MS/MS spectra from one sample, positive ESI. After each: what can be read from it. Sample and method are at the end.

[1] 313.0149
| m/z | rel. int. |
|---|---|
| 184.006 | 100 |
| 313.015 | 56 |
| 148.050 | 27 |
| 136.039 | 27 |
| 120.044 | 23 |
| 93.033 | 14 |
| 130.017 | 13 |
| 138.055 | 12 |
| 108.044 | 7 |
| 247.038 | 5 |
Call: C11H10ClN4O3S+; most likely C11H9ClN4O3S as [M+H]+. No structure assigned. Likely class: Benzene and substituted derivatives. Retention 476 s.
Ranked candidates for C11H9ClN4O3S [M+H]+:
- N-[4-[(6-chloropyridazin-3-yl)sulfamoyl]phenyl]formamide, O=CNc1ccc(S(=O)(=O)Nc2ccc(Cl)nn2)cc1 (in silico) (23%)
- other (77%)

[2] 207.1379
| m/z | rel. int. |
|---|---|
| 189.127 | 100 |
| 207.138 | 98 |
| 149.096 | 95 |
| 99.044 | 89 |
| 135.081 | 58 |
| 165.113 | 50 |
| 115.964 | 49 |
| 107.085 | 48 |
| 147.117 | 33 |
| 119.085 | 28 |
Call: Ion formula C13H19O2+; adduct and structure open. Retention 433 s.

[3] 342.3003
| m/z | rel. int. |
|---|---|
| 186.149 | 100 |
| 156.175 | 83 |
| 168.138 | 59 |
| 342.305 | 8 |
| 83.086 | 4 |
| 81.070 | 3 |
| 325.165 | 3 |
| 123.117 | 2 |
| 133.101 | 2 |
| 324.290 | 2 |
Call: Ion formula C20H40NO3+; adduct and structure open. Retention 513 s.

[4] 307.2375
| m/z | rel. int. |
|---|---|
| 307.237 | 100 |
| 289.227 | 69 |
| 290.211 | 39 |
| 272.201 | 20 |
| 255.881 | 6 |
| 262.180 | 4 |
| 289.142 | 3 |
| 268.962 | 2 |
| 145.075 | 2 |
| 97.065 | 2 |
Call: Ion formula C18H31N2O2+; adduct and structure open. Retention 438 s.

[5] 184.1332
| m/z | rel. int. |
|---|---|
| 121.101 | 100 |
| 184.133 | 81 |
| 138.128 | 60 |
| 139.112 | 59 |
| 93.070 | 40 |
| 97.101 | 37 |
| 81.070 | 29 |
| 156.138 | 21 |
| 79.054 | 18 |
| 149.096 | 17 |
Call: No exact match. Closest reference: Sebacic acid, O=C(O)CCCCCCCCC(=O)O ([M+H-H2O]+ 185.1172), shifted by -0.9840 (+HN -O). Ion formula C10H18NO2+. Treat the relationship as a lead only. Retention 464 s.

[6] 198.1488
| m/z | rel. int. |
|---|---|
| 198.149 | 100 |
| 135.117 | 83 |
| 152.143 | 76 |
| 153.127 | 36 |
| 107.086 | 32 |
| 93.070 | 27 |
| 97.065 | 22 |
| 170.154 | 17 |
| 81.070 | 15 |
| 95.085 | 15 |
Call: Ion formula C11H20NO2+; adduct and structure open. Retention 494 s.

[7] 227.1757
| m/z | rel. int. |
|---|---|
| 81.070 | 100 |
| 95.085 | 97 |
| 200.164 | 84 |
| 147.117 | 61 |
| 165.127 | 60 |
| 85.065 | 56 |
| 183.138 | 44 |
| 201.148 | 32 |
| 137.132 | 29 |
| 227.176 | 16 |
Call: Ion formula probably C12H23N2O2+. Retention 513 s.

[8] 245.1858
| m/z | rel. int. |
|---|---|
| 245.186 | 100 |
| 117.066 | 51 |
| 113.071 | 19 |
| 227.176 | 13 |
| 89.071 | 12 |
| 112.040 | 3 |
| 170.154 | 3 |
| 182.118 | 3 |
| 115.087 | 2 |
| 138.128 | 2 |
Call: Ion formula C12H25N2O3+; adduct and structure open. Retention 431 s.

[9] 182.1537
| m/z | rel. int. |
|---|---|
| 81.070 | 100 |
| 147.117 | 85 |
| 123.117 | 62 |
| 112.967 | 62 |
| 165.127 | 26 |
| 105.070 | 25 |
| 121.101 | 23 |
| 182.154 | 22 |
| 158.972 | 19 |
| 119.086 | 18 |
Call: Ion formula C11H20NO+; adduct and structure open. Retention 483 s.

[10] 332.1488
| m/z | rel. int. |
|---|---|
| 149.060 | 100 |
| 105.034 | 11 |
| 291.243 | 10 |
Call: Ion formula C18H22NO5+; adduct and structure open. Retention 449 s.

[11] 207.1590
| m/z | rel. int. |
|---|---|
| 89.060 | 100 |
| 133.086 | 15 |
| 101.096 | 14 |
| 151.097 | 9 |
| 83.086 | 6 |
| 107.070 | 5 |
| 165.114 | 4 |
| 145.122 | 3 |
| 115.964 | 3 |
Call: Best structure, with high confidence: Triethylene glycol monobutyl ether, CCCCOCCOCCOCCO (C10H22O4, [M+H]+). Likely class: Organooxygen compounds. Retention 474 s.
Ranked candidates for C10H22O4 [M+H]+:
- Triethylene glycol monobutyl ether, CCCCOCCOCCOCCO (98%)
- other (2%)

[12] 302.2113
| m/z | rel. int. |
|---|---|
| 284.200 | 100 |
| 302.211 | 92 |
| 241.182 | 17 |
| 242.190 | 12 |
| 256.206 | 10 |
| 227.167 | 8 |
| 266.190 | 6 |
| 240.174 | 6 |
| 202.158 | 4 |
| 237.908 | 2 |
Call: Ion formula C19H28NO2+; adduct and structure open. Retention 504 s.
Ranked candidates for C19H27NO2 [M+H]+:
- 11-(1H-indol-3-yl)undecanoic acid, O=C(O)CCCCCCCCCCc1c[nH]c2ccccc12 (13%)
- C=CCCCCCCCC1C(=O)OC1CCc1cccnc1 (9%)
- other (78%)

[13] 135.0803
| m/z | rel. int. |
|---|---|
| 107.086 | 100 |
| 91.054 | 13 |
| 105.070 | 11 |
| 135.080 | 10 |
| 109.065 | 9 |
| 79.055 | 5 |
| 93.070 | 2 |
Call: Ion formula C9H11O+; adduct and structure open. Likely class: Benzene and substituted derivatives. Retention 472 s.

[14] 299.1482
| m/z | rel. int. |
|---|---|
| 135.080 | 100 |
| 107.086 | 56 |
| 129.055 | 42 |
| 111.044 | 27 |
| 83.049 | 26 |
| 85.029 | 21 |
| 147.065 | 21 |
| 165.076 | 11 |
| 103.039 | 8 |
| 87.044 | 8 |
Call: C15H23O6+; most likely C15H22O6 as [M+H]+. No structure assigned. Retention 471 s.
Ranked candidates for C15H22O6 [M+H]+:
- Cc1ccc(C2OCC(O)C(C(O)C(O)CO)O2)cc1C (15%)
- Cc1ccc(C2OC(CO)C(O)C(C(O)CO)O2)cc1C (8%)
- Cc1ccc(C2OCC(O)C(C(O)C(O)CO)O2)c(C)c1 (6%)
- other (71%)

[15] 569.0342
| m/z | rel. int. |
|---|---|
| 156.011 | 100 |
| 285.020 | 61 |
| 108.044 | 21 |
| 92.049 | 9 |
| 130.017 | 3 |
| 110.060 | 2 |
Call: Ion formula C20H19Cl2N8O4S2+; adduct and structure open. Likely class: Benzene and substituted derivatives. Retention 485 s.

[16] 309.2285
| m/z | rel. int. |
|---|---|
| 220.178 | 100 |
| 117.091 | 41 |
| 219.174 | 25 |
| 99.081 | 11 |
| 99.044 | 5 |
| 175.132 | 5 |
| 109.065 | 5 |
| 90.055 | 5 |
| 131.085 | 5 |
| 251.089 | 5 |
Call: No annotation. Retention 473 s.

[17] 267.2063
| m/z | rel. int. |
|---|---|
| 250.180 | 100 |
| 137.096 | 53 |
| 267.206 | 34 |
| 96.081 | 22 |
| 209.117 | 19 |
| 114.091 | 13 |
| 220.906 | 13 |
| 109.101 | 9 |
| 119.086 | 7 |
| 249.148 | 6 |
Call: Ion formula C15H27N2O2+; adduct and structure open. Retention 470 s.

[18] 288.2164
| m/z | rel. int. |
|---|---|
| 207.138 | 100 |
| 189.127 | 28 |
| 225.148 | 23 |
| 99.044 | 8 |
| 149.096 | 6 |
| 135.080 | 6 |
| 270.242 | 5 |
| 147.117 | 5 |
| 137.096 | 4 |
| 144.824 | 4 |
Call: C15H30NO4+; most likely C15H26O4 as [M+NH4]+. No structure assigned. Retention 433 s.

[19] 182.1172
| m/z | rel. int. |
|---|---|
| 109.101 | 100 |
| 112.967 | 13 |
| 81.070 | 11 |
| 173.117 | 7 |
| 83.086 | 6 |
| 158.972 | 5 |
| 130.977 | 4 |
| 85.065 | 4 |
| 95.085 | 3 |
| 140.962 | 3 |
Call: Ion formula C10H16NO2+; adduct and structure open. Retention 452 s.

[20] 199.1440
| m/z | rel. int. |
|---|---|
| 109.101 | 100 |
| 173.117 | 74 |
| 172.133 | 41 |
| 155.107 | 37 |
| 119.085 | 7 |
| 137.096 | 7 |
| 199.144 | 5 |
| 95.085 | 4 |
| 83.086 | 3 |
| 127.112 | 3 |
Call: Ion formula C10H19N2O2+; adduct and structure open. Retention 450 s.

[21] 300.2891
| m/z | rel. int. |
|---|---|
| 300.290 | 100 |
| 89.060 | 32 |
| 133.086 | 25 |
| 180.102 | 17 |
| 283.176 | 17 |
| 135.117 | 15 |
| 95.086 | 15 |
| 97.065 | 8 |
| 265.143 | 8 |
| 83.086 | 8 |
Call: Ion formula C18H38NO2+; adduct and structure open. Retention 513 s.

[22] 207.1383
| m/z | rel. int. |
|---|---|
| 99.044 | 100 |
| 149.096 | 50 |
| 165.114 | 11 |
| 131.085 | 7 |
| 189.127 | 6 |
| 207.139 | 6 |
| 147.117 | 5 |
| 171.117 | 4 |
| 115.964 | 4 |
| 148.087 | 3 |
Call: Ion formula C13H19O2+; adduct and structure open. Retention 498 s.

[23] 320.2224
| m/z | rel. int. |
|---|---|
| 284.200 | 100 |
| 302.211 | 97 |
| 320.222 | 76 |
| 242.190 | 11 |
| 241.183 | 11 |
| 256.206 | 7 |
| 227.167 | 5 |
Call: C19H30NO3+; most likely C19H29NO3 as [M+H]+. No structure assigned. Retention 431 s.

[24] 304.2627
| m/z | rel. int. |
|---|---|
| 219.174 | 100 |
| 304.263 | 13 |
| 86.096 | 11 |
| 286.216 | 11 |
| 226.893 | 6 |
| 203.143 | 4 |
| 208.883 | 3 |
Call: C20H34NO+; most likely C20H33NO as [M+H]+. No structure assigned. Retention 496 s.
Ranked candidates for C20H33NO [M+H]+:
- 2,6-ditert-butyl-4-(piperidin-1-ylmethyl)phenol, CC(C)(C)c1cc(CN2CCCCC2)cc(C(C)(C)C)c1O (39%)
- 2,6-ditert-butyl-4-[(cyclopentylamino)methyl]phenol, CC(C)(C)c1cc(CNC2CCCC2)cc(C(C)(C)C)c1O (4%)
- other (57%)

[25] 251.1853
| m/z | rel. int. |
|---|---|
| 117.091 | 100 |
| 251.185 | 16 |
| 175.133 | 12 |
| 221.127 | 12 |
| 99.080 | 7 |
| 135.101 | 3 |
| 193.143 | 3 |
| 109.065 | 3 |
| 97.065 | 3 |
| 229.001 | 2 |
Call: C12H27O5+; most likely C12H26O5 as [M+H]+. No structure assigned. Likely class: Organooxygen compounds. Retention 440 s.
Ranked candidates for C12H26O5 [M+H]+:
- CC(O)COCC(C)OC(C)COCC(C)O (29%)
- Tetrapropylene glycol, CC(O)COC(C)COC(C)COC(C)CO (18%)
- CC(O)COC(C)COCC(C)OCC(C)O (17%)
- 1-[2-[2-(2-hydroxypropoxy)propoxy]propoxy]propan-2-ol, CC(O)COCC(C)OCC(C)OCC(C)O (9%)
- 3-[3-[3-(3-hydroxypropoxy)propoxy]propoxy]propan-1-ol, OCCCOCCCOCCCOCCCO (9%)
- other (18%)

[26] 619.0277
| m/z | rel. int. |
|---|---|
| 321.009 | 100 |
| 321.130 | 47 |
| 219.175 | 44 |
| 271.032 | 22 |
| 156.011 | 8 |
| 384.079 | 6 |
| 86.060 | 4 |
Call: No confident match or formula. Retention 461 s.

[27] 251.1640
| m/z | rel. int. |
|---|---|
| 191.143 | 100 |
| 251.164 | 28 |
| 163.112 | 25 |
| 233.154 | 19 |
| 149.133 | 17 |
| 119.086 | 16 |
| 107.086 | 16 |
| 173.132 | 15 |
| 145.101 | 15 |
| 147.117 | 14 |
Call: Ion formula C15H23O3+; adduct and structure open. Retention 452 s.

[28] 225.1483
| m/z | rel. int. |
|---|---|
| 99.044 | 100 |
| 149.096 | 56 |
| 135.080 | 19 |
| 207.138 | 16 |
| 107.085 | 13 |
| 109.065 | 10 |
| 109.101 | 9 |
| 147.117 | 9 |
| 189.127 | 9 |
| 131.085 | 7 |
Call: Ion formula C13H21O3+; adduct and structure open. Retention 498 s.

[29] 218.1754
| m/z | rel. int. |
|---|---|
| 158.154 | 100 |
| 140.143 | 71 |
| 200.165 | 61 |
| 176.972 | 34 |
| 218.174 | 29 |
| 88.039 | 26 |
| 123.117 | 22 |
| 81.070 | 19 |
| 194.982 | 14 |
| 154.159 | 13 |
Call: Ion formula C11H24NO3+; adduct and structure open. Retention 431 s.

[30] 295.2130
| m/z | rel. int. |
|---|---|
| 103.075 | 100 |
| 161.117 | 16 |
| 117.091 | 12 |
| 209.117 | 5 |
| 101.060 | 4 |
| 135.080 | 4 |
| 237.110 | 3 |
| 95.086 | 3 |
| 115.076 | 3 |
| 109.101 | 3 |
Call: C14H31O6+; most likely C14H30O6 as [M+H]+. No structure assigned. Likely class: Organooxygen compounds. Retention 443 s.
Ranked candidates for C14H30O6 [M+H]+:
- CC(O)COC(C)COC(C)COC(C)COCCO (in silico) (14%)
- CC(O)COCC(C)OCCOC(C)COCC(C)O (3%)
- other (83%)

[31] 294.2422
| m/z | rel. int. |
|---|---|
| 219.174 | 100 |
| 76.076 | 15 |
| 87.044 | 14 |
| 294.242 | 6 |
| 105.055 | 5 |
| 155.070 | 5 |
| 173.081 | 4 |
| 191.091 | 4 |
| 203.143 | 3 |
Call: C18H32NO2+; most likely C18H31NO2 as [M+H]+. No structure assigned. Retention 467 s.
Ranked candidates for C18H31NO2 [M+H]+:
- 2,6-ditert-butyl-4-[(3-hydroxypropylamino)methyl]phenol, CC(C)(C)c1cc(CNCCCO)cc(C(C)(C)C)c1O (48%)
- CN(CCO)Cc1cc(C(C)(C)C)c(O)c(C(C)(C)C)c1 (10%)
- CC(CO)NCc1cc(C(C)(C)C)c(O)c(C(C)(C)C)c1 (4%)
- 2,6-ditert-butyl-4-[(2-hydroxypropylamino)methyl]phenol, CC(O)CNCc1cc(C(C)(C)C)c(O)c(C(C)(C)C)c1 (3%)
- other (35%)

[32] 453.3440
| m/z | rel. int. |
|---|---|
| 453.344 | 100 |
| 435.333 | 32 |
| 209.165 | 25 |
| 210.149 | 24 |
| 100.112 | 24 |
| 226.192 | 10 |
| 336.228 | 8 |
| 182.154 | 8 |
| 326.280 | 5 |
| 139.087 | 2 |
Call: Ion formula C24H45N4O4+; adduct and structure open. Retention 438 s.

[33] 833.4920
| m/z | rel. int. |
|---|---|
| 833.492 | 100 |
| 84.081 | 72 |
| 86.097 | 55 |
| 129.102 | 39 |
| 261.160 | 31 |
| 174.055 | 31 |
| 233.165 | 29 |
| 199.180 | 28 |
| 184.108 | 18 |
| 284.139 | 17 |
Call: C44H65N8O8+; most likely C44H64N8O8 as [M+H]+. No structure assigned. Likely class: Carboxylic acids and derivatives. Retention 508 s.

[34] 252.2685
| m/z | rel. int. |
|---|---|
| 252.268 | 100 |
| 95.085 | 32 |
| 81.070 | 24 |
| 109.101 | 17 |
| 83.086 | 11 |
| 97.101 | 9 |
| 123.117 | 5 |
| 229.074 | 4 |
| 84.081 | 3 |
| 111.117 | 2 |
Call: Ion formula C17H34N+; adduct and structure open. Retention 511 s.

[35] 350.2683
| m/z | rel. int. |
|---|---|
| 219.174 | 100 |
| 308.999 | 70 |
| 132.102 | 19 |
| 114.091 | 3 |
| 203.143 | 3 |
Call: C21H36NO3+; most likely C21H35NO3 as [M+H]+. No structure assigned. Likely class: Benzene and substituted derivatives. Retention 484 s.

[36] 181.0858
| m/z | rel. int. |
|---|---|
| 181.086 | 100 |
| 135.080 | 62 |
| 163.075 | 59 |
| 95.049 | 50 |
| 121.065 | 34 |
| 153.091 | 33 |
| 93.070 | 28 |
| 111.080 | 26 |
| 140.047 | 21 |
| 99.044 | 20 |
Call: Ion formula C10H13O3+; adduct and structure open. Retention 436 s.

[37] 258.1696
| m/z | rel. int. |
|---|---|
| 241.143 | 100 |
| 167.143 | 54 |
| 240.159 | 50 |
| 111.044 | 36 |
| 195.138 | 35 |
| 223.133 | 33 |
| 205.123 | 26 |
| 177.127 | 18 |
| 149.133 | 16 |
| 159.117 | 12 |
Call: Ion formula C13H24NO4+; adduct and structure open. Retention 479 s.

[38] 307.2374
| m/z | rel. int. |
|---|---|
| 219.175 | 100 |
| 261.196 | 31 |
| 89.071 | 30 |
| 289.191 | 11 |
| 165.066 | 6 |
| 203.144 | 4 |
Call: C18H31N2O2+; most likely C18H30N2O2 as [M+H]+. No structure assigned. Retention 461 s.
Ranked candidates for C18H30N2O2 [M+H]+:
- CC(NCc1cc(C(C)(C)C)c(O)c(C(C)(C)C)c1)C(N)=O (in silico) (8%)
- CC(C)(C)c1cc(CN2CC(NO)C2)cc(C(C)(C)C)c1O (8%)
- CN(CC(N)=O)Cc1cc(C(C)(C)C)c(O)c(C(C)(C)C)c1 (in silico) (3%)
- other (81%)
